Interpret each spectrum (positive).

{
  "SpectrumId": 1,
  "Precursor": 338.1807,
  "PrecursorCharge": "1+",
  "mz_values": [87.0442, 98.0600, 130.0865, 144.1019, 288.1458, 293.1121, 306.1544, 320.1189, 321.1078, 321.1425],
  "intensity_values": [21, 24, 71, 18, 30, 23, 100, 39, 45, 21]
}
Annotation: Ion C14H28NO8+, likely [M+H]+ of C14H27NO8; structure open. Likely class: Organooxygen compounds. tR 1.8 min.
Annotated peaks: 87.0442 C4H7O2+; 98.0600 C5H8NO+; 130.0865 C6H12NO2+; 144.1019 C7H14NO2+ (C7H14O6 lost); 306.1544 C13H24NO7+ (CH4O lost)

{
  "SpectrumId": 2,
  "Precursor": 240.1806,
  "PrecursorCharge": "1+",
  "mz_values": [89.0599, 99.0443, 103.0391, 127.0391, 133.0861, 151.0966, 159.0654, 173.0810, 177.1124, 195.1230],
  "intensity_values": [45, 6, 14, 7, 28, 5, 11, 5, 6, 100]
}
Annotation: Ion C10H26NO5+, likely [M+NH4]+ of C10H22O5; structure open. Likely class: Organooxygen compounds. tR 1.8 min.
Structure candidates for C10H22O5 [M+NH4]+, most likely first: 3,6,9,12-Tetraoxatetradecan-1-ol, CCOCCOCCOCCOCCO 0.43; something else 0.57
Annotated peaks: 89.0599 C4H9O2+ (C6H17NO3 lost); 99.0443 C5H7O2+ (C5H19NO3 lost); 103.0391 C4H7O3+ (C6H19NO2 lost); 151.0966 C6H15O4+ (C4H11NO lost); 177.1124 C8H17O4+ (C2H9NO lost); 195.1230 C8H19O5+ (C2H7N lost)

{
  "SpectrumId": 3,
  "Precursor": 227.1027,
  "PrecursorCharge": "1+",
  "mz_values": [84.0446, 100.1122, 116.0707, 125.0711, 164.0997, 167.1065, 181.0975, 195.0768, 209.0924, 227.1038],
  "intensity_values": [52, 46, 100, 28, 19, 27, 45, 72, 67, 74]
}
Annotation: Ion C10H15N2O4+, likely [M+H]+ of C10H14N2O4; structure open. Likely class: Carboxylic acids and derivatives. tR 1.9 min.
Annotated peaks: 84.0446 C4H6NO+ (C6H9NO3 lost); 116.0707 C5H10NO2+ (C5H5NO2 lost); 125.0711 C6H9N2O+ (C4H6O3 lost); 181.0975 C9H13N2O2+ (CH2O2 lost); 195.0768 C9H11N2O3+ (CH4O lost); 209.0924 C10H13N2O3+ (H2O lost); 227.1038 C10H15N2O4+ precursor

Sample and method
Source given for the study: Ocean Environmental Samples
Acquired on: Q Exactive
Method: Q Exactive
Setting: ocean, CCE P2107 cruise
Project: 220420 CCEP2107JA EnvMetabOrbi
